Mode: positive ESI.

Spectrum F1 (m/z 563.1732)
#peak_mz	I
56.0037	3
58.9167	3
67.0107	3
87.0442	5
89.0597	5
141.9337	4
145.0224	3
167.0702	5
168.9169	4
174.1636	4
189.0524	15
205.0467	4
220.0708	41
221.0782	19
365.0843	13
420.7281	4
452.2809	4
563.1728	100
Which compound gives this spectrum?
Ion C25H32NaO13+, likely [M+Na]+ of C25H32O13; structure open. Confidence 0.93. RT = 165 s.
Annotated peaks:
- 563.1728: precursor
- 365.0843: C15H18NaO9+
- 221.0782: C10H14NaO4+
- 220.0708: C10H13NaO4+•
- 205.0467: C9H10NaO4+
- 189.0524: C9H10NaO3+
- 167.0702: C9H11O3+
- 89.0597: C4H9O2+
- 87.0442: C4H7O2+

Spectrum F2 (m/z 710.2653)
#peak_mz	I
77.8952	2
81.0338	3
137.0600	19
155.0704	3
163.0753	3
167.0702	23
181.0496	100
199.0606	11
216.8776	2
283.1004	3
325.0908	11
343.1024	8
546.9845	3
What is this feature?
Ion C33H44NO16+, likely [M+NH4]+ of C33H40O16; structure open. Confidence 0.98. RT = 168 s.
Annotated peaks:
- 343.1024: C15H19O9+
- 325.0908: C15H17O8+
- 199.0606: C9H11O5+
- 181.0496: C9H9O4+
- 167.0702: C9H11O3+
- 137.0600: C8H9O2+

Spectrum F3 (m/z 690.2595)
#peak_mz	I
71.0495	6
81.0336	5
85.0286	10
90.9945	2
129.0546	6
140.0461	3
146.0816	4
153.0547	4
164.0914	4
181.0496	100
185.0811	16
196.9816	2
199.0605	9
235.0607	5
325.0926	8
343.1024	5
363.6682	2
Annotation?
Ion C30H44NO17+, likely [M+NH4]+ of C30H40O17; structure open. Confidence 0.99. RT = 176 s.
Structure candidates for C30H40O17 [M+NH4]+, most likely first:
- COc1cc(OC)c(OC2OC(COC(=O)c3cc(OC)c(OC4OC(C)C(O)C(O)C4O)c(OC)c3)C(O)C(O)C2O)c(OC)c1 (in silico) 0.07
- COc1cc(OC2OC(COC(=O)c3cc(OC)c(OC4OC(C)C(O)C(O)C4O)c(OC)c3)C(O)C(O)C2O)cc(OC)c1OC (in silico) 0.06
- something else 0.87
Annotated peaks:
- 343.1024: C15H19O9+
- 325.0926: C15H17O8+
- 235.0607: C12H11O5+
- 199.0605: C9H11O5+
- 185.0811: C9H13O4+
- 181.0496: C9H9O4+
- 129.0546: C6H9O3+
- 85.0286: C4H5O2+
- 81.0336: C5H5O+
- 71.0495: C4H7O+

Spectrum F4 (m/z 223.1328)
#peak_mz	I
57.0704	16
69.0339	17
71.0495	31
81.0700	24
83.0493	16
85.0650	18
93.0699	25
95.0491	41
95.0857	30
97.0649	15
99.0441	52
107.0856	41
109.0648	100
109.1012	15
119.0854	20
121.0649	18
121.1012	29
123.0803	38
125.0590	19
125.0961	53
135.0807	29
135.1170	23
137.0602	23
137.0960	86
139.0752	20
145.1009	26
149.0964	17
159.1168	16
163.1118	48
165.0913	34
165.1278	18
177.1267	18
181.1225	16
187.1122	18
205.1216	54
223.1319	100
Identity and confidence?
Level 3: related to the [M+H-H2O]+ ion of 2-(6-hydroxy-6-methyloctyl)-2H-furan-5-one, CCC(C)(O)CCCCCC1C=CC(=O)O1, with +O -H2 (+13.9793 Da). Ion formula C13H19O3+. The scaffold is a hypothesis. RT = 192 s.
Annotated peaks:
- 223.1319: precursor
- 205.1216: C13H17O2+
- 187.1122: C13H15O+
- 177.1267: C12H17O+
- 163.1118: C11H15O+
- 149.0964: C10H13O+
- 145.1009: C11H13+
- 139.0752: C8H11O2+
- 137.0960: C9H13O+
- 137.0602: C8H9O2+
- 135.1170: C10H15+
- 135.0807: C9H11O+
- 125.0961: C8H13O+
- 125.0590: C7H9O2+
- 123.0803: C8H11O+
- 121.1012: C9H13+
- 121.0649: C8H9O+
- 119.0854: C9H11+
- 109.1012: C8H13+
- 109.0648: C7H9O+
- 107.0856: C8H11+
- 99.0441: C5H7O2+
- 97.0649: C6H9O+
- 95.0857: C7H11+
- 95.0491: C6H7O+
- 93.0699: C7H9+
- 85.0650: C5H9O+
- 83.0493: C5H7O+
- 81.0700: C6H9+
- 71.0495: C4H7O+
- 69.0339: C4H5O+
- 57.0704: C4H9+

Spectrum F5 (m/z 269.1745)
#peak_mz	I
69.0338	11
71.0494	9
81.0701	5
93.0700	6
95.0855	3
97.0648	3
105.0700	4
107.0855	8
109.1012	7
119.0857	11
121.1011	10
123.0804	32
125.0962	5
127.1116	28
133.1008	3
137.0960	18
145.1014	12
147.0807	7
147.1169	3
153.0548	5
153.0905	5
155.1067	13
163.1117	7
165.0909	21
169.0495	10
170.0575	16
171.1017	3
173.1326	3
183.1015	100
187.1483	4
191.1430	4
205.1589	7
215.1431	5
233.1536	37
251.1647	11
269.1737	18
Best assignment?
Ion formula C15H25O4+; adduct and structure open. Confidence 1.00. RT = 199 s.
Annotated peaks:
- 269.1737: precursor
- 251.1647: C15H23O3+
- 233.1536: C15H21O2+
- 215.1431: C15H19O+
- 205.1589: C14H21O+
- 183.1015: C10H15O3+
- 170.0575: C8H10O4+•
- 169.0495: C8H9O4+
- 165.0909: C10H13O2+
- 163.1117: C11H15O+
- 155.1067: C9H15O2+
- 153.0905: C9H13O2+
- 153.0548: C8H9O3+
- 147.0807: C10H11O+
- 145.1014: C11H13+
- 137.0960: C9H13O+
- 127.1116: C8H15O+
- 125.0962: C8H13O+
- 123.0804: C8H11O+
- 121.1011: C9H13+
- 119.0857: C9H11+
- 109.1012: C8H13+
- 107.0855: C8H11+
- 93.0700: C7H9+
- 81.0701: C6H9+
- 71.0494: C4H7O+
- 69.0338: C4H5O+

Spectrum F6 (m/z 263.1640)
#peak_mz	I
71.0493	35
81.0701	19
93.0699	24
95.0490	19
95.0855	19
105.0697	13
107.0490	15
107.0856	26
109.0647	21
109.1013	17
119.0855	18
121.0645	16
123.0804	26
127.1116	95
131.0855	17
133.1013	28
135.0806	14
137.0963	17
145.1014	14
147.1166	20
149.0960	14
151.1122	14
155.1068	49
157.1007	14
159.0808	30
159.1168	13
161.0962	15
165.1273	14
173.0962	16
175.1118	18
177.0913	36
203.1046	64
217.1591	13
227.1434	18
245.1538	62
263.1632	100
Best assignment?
Ion formula C16H23O3+; adduct and structure open. Confidence 1.00. RT = 213 s.
Annotated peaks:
- 263.1632: precursor
- 245.1538: C16H21O2+
- 227.1434: C16H19O+
- 217.1591: C15H21O+
- 177.0913: C11H13O2+
- 175.1118: C12H15O+
- 173.0962: C12H13O+
- 165.1273: C11H17O+
- 161.0962: C11H13O+
- 159.1168: C12H15+
- 159.0808: C11H11O+
- 157.1007: C12H13+
- 155.1068: C9H15O2+
- 151.1122: C10H15O+
- 149.0960: C10H13O+
- 147.1166: C11H15+
- 145.1014: C11H13+
- 137.0963: C9H13O+
- 135.0806: C9H11O+
- 133.1013: C10H13+
- 131.0855: C10H11+
- 127.1116: C8H15O+
- 123.0804: C8H11O+
- 121.0645: C8H9O+
- 119.0855: C9H11+
- 109.1013: C8H13+
- 109.0647: C7H9O+
- 107.0856: C8H11+
- 107.0490: C7H7O+
- 105.0697: C8H9+
- 95.0855: C7H11+
- 95.0490: C6H7O+
- 93.0699: C7H9+
- 81.0701: C6H9+
- 71.0493: C4H7O+

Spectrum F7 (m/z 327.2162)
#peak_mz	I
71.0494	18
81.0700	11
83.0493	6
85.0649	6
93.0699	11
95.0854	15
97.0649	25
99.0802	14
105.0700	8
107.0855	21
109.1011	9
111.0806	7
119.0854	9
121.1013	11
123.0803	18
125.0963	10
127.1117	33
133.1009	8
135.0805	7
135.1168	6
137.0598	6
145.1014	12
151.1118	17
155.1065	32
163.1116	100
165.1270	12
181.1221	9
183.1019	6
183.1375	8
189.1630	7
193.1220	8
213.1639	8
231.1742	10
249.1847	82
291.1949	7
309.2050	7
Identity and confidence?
Ion formula C18H31O5+; adduct and structure open. Confidence 0.98. RT = 218 s.
Annotated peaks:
- 309.2050: C18H29O4+
- 291.1949: C18H27O3+
- 249.1847: C16H25O2+
- 231.1742: C16H23O+
- 213.1639: C16H21+
- 193.1220: C12H17O2+
- 189.1630: C14H21+
- 183.1375: C11H19O2+
- 183.1019: C10H15O3+
- 181.1221: C11H17O2+
- 165.1270: C11H17O+
- 163.1116: C11H15O+
- 155.1065: C9H15O2+
- 151.1118: C10H15O+
- 145.1014: C11H13+
- 137.0598: C8H9O2+
- 135.1168: C10H15+
- 135.0805: C9H11O+
- 133.1009: C10H13+
- 127.1117: C8H15O+
- 125.0963: C8H13O+
- 123.0803: C8H11O+
- 121.1013: C9H13+
- 119.0854: C9H11+
- 111.0806: C7H11O+
- 109.1011: C8H13+
- 107.0855: C8H11+
- 105.0700: C8H9+
- 99.0802: C6H11O+
- 97.0649: C6H9O+
- 95.0854: C7H11+
- 93.0699: C7H9+
- 85.0649: C5H9O+
- 83.0493: C5H7O+
- 81.0700: C6H9+
- 71.0494: C4H7O+

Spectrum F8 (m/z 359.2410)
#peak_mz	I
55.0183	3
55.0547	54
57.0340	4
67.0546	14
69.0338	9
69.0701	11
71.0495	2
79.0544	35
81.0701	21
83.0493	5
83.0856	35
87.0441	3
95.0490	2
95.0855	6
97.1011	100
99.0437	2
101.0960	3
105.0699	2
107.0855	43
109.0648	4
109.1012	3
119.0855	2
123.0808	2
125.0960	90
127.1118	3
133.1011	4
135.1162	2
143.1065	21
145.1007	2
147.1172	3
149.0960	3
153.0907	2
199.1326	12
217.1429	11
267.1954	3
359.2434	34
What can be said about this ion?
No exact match. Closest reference: Dibutyl nonanedioate, CCCCOC(=O)CCCCCCCC(=O)OCCCC ([M+H]+ 301.2373), shifted by +58.0055 (+C2H2O2). Likely C19H34O6, observed as [M+H]+. The formula is firmer than the structure. RT = 221 s.
Annotated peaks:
- 359.2434: precursor
- 153.0907: C9H13O2+
- 143.1065: C8H15O2+
- 125.0960: C8H13O+
- 109.1012: C8H13+
- 107.0855: C8H11+
- 101.0960: C6H13O+
- 99.0437: C5H7O2+
- 97.1011: C7H13+
- 83.0856: C6H11+
- 83.0493: C5H7O+
- 81.0701: C6H9+
- 79.0544: C6H7+
- 69.0701: C5H9+
- 69.0338: C4H5O+
- 67.0546: C5H7+
- 57.0340: C3H5O+
- 55.0547: C4H7+
- 55.0183: C3H3O+

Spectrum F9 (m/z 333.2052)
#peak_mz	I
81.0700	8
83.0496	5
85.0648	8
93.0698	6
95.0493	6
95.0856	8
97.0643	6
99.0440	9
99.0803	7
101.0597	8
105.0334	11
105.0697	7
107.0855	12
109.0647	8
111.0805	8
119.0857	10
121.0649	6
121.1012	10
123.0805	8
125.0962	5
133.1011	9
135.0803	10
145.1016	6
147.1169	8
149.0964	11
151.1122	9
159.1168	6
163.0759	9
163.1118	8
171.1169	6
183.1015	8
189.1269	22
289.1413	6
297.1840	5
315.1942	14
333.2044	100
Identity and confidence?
Ion formula C20H29O4+; adduct and structure open. Confidence 1.00. RT = 223 s.
Annotated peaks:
- 333.2044: precursor
- 297.1840: C20H25O2+
- 189.1269: C13H17O+
- 183.1015: C10H15O3+
- 171.1169: C13H15+
- 163.1118: C11H15O+
- 163.0759: C10H11O2+
- 159.1168: C12H15+
- 151.1122: C10H15O+
- 149.0964: C10H13O+
- 147.1169: C11H15+
- 145.1016: C11H13+
- 135.0803: C9H11O+
- 133.1011: C10H13+
- 125.0962: C8H13O+
- 123.0805: C8H11O+
- 121.1012: C9H13+
- 121.0649: C8H9O+
- 119.0857: C9H11+
- 111.0805: C7H11O+
- 109.0647: C7H9O+
- 107.0855: C8H11+
- 105.0697: C8H9+
- 105.0334: C7H5O+
- 101.0597: C5H9O2+
- 99.0803: C6H11O+
- 99.0440: C5H7O2+
- 97.0643: C6H9O+
- 95.0856: C7H11+
- 95.0493: C6H7O+
- 93.0698: C7H9+
- 85.0648: C5H9O+
- 83.0496: C5H7O+
- 81.0700: C6H9+

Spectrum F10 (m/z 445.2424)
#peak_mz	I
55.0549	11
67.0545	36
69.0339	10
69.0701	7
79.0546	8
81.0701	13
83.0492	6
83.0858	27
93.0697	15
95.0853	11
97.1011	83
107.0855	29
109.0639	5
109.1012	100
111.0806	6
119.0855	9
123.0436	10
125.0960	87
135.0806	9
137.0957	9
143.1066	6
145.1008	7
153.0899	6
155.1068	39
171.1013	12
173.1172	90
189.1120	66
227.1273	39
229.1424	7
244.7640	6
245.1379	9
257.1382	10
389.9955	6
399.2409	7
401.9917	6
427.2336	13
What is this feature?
Ion C22H37O9+, likely [M+H]+ of C22H36O9; structure open. Confidence 0.72. RT = 228 s.
Annotated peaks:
- 427.2336: C22H35O8+
- 257.1382: C13H21O5+
- 245.1379: C12H21O5+
- 229.1424: C12H21O4+
- 227.1273: C12H19O4+
- 189.1120: C9H17O4+
- 173.1172: C9H17O3+
- 171.1013: C9H15O3+
- 155.1068: C9H15O2+
- 145.1008: C11H13+
- 143.1066: C8H15O2+
- 137.0957: C9H13O+
- 135.0806: C9H11O+
- 125.0960: C8H13O+
- 123.0436: C7H7O2+
- 119.0855: C9H11+
- 111.0806: C7H11O+
- 109.1012: C8H13+
- 109.0639: C7H9O+
- 107.0855: C8H11+
- 97.1011: C7H13+
- 95.0853: C7H11+
- 93.0697: C7H9+
- 83.0858: C6H11+
- 83.0492: C5H7O+
- 81.0701: C6H9+
- 79.0546: C6H7+
- 69.0701: C5H9+
- 69.0339: C4H5O+
- 67.0545: C5H7+
- 55.0549: C4H7+

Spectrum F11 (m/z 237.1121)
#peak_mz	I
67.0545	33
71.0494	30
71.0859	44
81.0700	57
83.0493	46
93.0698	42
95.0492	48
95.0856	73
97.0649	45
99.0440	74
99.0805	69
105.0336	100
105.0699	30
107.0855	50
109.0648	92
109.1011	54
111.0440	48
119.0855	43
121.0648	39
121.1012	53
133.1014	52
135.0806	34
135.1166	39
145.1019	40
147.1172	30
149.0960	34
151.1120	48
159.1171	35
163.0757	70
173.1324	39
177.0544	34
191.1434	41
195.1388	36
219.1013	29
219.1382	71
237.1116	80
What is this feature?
Ion C13H17O4+, likely [M+H]+ of C13H16O4; structure open. Confidence 0.92. RT = 231 s.
Annotated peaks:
- 237.1116: precursor
- 219.1013: C13H15O3+
- 177.0544: C10H9O3+
- 163.0757: C10H11O2+
- 159.1171: C12H15+
- 151.1120: C10H15O+
- 149.0960: C10H13O+
- 147.1172: C11H15+
- 145.1019: C11H13+
- 135.1166: C10H15+
- 135.0806: C9H11O+
- 133.1014: C10H13+
- 121.1012: C9H13+
- 121.0648: C8H9O+
- 119.0855: C9H11+
- 111.0440: C6H7O2+
- 109.1011: C8H13+
- 109.0648: C7H9O+
- 107.0855: C8H11+
- 105.0699: C8H9+
- 105.0336: C7H5O+
- 99.0805: C6H11O+
- 99.0440: C5H7O2+
- 97.0649: C6H9O+
- 95.0856: C7H11+
- 95.0492: C6H7O+
- 93.0698: C7H9+
- 83.0493: C5H7O+
- 81.0700: C6H9+
- 71.0859: C5H11+
- 71.0494: C4H7O+
- 67.0545: C5H7+

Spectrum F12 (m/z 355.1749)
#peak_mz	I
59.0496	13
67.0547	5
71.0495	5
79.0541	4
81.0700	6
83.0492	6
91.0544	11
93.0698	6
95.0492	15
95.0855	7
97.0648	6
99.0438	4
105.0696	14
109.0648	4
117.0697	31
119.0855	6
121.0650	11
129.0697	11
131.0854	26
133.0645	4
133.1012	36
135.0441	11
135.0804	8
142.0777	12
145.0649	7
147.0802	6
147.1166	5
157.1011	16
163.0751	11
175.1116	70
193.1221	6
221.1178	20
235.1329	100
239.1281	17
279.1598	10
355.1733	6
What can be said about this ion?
Ion C18H27O7+, likely [M+H]+ of C18H26O7; structure open. Confidence 0.95. RT = 235 s.
Annotated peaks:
- 355.1733: precursor
- 279.1598: C16H23O4+
- 239.1281: C13H19O4+
- 235.1329: C14H19O3+
- 221.1178: C13H17O3+
- 193.1221: C12H17O2+
- 175.1116: C12H15O+
- 163.0751: C10H11O2+
- 157.1011: C12H13+
- 147.1166: C11H15+
- 147.0802: C10H11O+
- 145.0649: C10H9O+
- 142.0777: C11H10+•
- 135.0804: C9H11O+
- 135.0441: C8H7O2+
- 133.1012: C10H13+
- 133.0645: C9H9O+
- 131.0854: C10H11+
- 129.0697: C10H9+
- 121.0650: C8H9O+
- 119.0855: C9H11+
- 117.0697: C9H9+
- 109.0648: C7H9O+
- 105.0696: C8H9+
- 99.0438: C5H7O2+
- 97.0648: C6H9O+
- 95.0855: C7H11+
- 95.0492: C6H7O+
- 93.0698: C7H9+
- 91.0544: C7H7+
- 83.0492: C5H7O+
- 81.0700: C6H9+
- 79.0541: C6H7+
- 71.0495: C4H7O+
- 67.0547: C5H7+
- 59.0496: C3H7O+

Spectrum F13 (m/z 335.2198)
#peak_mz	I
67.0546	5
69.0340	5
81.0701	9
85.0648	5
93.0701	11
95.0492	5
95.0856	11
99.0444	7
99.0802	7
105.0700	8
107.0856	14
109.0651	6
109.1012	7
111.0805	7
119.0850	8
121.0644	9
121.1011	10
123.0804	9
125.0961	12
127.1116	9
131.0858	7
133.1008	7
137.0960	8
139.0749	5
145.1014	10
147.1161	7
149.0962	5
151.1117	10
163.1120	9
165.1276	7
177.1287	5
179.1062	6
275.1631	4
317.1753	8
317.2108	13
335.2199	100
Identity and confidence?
Ion formula C20H31O4+; adduct and structure open. Confidence 1.00. RT = 239 s.
Annotated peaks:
- 335.2199: precursor
- 317.2108: C20H29O3+
- 275.1631: C17H23O3+
- 179.1062: C11H15O2+
- 165.1276: C11H17O+
- 163.1120: C11H15O+
- 151.1117: C10H15O+
- 149.0962: C10H13O+
- 147.1161: C11H15+
- 145.1014: C11H13+
- 139.0749: C8H11O2+
- 137.0960: C9H13O+
- 133.1008: C10H13+
- 131.0858: C10H11+
- 127.1116: C8H15O+
- 125.0961: C8H13O+
- 123.0804: C8H11O+
- 121.1011: C9H13+
- 121.0644: C8H9O+
- 119.0850: C9H11+
- 111.0805: C7H11O+
- 109.1012: C8H13+
- 109.0651: C7H9O+
- 107.0856: C8H11+
- 105.0700: C8H9+
- 99.0802: C6H11O+
- 99.0444: C5H7O2+
- 95.0856: C7H11+
- 95.0492: C6H7O+
- 93.0701: C7H9+
- 85.0648: C5H9O+
- 81.0701: C6H9+
- 69.0340: C4H5O+
- 67.0546: C5H7+

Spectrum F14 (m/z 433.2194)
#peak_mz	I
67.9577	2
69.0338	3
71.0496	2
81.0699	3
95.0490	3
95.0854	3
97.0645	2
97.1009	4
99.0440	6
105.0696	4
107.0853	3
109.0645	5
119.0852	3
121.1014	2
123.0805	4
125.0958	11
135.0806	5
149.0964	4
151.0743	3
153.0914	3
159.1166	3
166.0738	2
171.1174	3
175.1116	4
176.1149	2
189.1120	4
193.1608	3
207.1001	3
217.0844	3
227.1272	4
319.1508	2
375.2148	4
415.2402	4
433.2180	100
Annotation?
Ion C22H34NaO7+, likely [M+Na]+ of C22H34O7; structure open. Confidence 0.93. RT = 242 s.
Structure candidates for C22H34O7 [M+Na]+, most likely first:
- COC1C(OC(=O)C=CC(O)C(C)O)CCC2(CO2)C1C1(C)OC1CC=C(C)C 0.07
- nigakihemiacetal A, COC1=CC(C)C2CC3OC(O)CC4C(C)(O)C(OC)C(O)C(C2(C)C1=O)C34C 0.06
- COC1CC(C)C2C(O)C3OC(=O)CC4C(C)C(OC)C(O)C(C2(C)C1=O)C43C 0.04
- something else 0.83
Annotated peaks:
- 433.2180: precursor
- 375.2148: C20H32NaO5+
- 319.1508: C16H24NaO5+
- 227.1272: C12H19O4+
- 217.0844: C11H14NaO3+
- 207.1001: C10H16NaO3+
- 189.1120: C9H17O4+
- 175.1116: C12H15O+
- 171.1174: C13H15+
- 159.1166: C12H15+
- 153.0914: C9H13O2+
- 149.0964: C10H13O+
- 135.0806: C9H11O+
- 125.0958: C8H13O+
- 123.0805: C8H11O+
- 121.1014: C9H13+
- 119.0852: C9H11+
- 109.0645: C7H9O+
- 107.0853: C8H11+
- 105.0696: C8H9+
- 99.0440: C5H7O2+
- 97.1009: C7H13+
- 97.0645: C6H9O+
- 95.0854: C7H11+
- 95.0490: C6H7O+
- 81.0699: C6H9+
- 71.0496: C4H7O+
- 69.0338: C4H5O+

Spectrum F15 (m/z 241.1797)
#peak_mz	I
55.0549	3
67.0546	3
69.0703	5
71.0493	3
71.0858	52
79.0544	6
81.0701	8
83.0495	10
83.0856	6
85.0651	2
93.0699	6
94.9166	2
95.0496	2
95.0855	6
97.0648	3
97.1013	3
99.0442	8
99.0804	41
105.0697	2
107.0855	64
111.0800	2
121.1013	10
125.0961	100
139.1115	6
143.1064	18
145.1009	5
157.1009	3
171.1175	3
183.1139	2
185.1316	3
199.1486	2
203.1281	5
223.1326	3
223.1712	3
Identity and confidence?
Ion C14H25O3+, likely [M+H]+ of C14H24O3; structure open. Confidence 0.79. RT = 247 s.
Annotated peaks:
- 145.1009: C11H13+
- 143.1064: C8H15O2+
- 139.1115: C9H15O+
- 125.0961: C8H13O+
- 121.1013: C9H13+
- 107.0855: C8H11+
- 99.0804: C6H11O+
- 99.0442: C5H7O2+
- 95.0855: C7H11+
- 93.0699: C7H9+
- 83.0856: C6H11+
- 83.0495: C5H7O+
- 81.0701: C6H9+
- 79.0544: C6H7+
- 71.0858: C5H11+
- 69.0703: C5H9+

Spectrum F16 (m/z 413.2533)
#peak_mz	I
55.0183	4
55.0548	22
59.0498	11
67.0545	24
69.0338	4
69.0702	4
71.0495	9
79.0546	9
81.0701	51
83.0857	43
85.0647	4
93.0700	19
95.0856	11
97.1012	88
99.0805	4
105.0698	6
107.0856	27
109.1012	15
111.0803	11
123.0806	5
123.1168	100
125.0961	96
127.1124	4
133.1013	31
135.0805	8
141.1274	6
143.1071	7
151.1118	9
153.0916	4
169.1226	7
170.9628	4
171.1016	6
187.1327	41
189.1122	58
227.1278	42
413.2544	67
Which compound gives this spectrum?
Ion formula probably C22H37O7+. Confidence 0.56. RT = 259 s.
Annotated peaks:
- 413.2544: precursor
- 227.1278: C12H19O4+
- 189.1122: C9H17O4+
- 187.1327: C10H19O3+
- 171.1016: C9H15O3+
- 169.1226: C10H17O2+
- 153.0916: C9H13O2+
- 151.1118: C10H15O+
- 143.1071: C8H15O2+
- 141.1274: C9H17O+
- 135.0805: C9H11O+
- 133.1013: C10H13+
- 127.1124: C8H15O+
- 125.0961: C8H13O+
- 123.1168: C9H15+
- 123.0806: C8H11O+
- 111.0803: C7H11O+
- 109.1012: C8H13+
- 107.0856: C8H11+
- 105.0698: C8H9+
- 97.1012: C7H13+
- 95.0856: C7H11+
- 93.0700: C7H9+
- 83.0857: C6H11+
- 81.0701: C6H9+
- 79.0546: C6H7+
- 71.0495: C4H7O+
- 69.0338: C4H5O+
- 67.0545: C5H7+
- 59.0498: C3H7O+
- 55.0548: C4H7+

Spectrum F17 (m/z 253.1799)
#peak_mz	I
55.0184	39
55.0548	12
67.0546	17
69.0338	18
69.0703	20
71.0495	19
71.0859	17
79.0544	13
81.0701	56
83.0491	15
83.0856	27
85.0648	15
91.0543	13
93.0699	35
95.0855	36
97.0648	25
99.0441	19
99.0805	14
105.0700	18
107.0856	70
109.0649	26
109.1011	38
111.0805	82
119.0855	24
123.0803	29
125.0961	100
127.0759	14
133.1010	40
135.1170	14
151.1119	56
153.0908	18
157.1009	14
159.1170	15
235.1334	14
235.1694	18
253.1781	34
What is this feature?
Ion C15H25O3+, likely [M+H]+ of C15H24O3; structure open. Confidence 0.77. RT = 260 s.
Annotated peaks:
- 253.1781: precursor
- 235.1694: C15H23O2+
- 159.1170: C12H15+
- 157.1009: C12H13+
- 153.0908: C9H13O2+
- 151.1119: C10H15O+
- 135.1170: C10H15+
- 133.1010: C10H13+
- 127.0759: C7H11O2+
- 125.0961: C8H13O+
- 123.0803: C8H11O+
- 119.0855: C9H11+
- 111.0805: C7H11O+
- 109.1011: C8H13+
- 109.0649: C7H9O+
- 107.0856: C8H11+
- 105.0700: C8H9+
- 99.0805: C6H11O+
- 99.0441: C5H7O2+
- 97.0648: C6H9O+
- 95.0855: C7H11+
- 93.0699: C7H9+
- 91.0543: C7H7+
- 85.0648: C5H9O+
- 83.0856: C6H11+
- 83.0491: C5H7O+
- 81.0701: C6H9+
- 79.0544: C6H7+
- 71.0859: C5H11+
- 71.0495: C4H7O+
- 69.0703: C5H9+
- 69.0338: C4H5O+
- 67.0546: C5H7+
- 55.0548: C4H7+
- 55.0184: C3H3O+

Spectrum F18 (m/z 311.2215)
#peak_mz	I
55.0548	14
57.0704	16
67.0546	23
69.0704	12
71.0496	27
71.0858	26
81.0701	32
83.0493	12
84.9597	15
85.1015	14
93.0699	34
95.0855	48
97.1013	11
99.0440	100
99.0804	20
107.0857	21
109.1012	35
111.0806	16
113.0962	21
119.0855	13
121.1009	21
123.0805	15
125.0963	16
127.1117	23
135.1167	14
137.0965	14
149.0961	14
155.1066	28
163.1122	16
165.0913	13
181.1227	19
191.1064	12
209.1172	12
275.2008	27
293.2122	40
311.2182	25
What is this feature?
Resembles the [M+H-2H2O]+ spectrum of 8-hydroxy-8-(3-octyloxiran-2-yl)octanoic acid (CCCCCCCCC1OC1C(O)CCCCCCC(=O)O, m/z 279.2319); the precursor differs by +O2. Ion formula C18H31O4+. The scaffold is a hypothesis. RT = 271 s.
Annotated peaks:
- 311.2182: precursor
- 293.2122: C18H29O3+
- 275.2008: C18H27O2+
- 209.1172: C12H17O3+
- 181.1227: C11H17O2+
- 165.0913: C10H13O2+
- 163.1122: C11H15O+
- 155.1066: C9H15O2+
- 149.0961: C10H13O+
- 135.1167: C10H15+
- 123.0805: C8H11O+
- 121.1009: C9H13+
- 119.0855: C9H11+
- 111.0806: C7H11O+
- 109.1012: C8H13+
- 107.0857: C8H11+
- 99.0440: C5H7O2+
- 97.1013: C7H13+
- 95.0855: C7H11+
- 93.0699: C7H9+
- 85.1015: C6H13+
- 81.0701: C6H9+
- 71.0858: C5H11+
- 69.0704: C5H9+
- 67.0546: C5H7+
- 57.0704: C4H9+
- 55.0548: C4H7+

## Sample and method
Organism: Homo sapiens
Instrument: Q Exactive
Preparation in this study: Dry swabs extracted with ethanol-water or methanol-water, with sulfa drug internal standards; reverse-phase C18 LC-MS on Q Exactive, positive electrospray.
Sample: method: C18 reverse phase, positive ESI, Q Exactive; clinical group: Staphylococcus aureus device infection; extract: ethanol-water (1:1); treatment: bacteriophage therapy with antibiotics; material: nasal cavity swab; time: day 18
Project: Bacteriophage
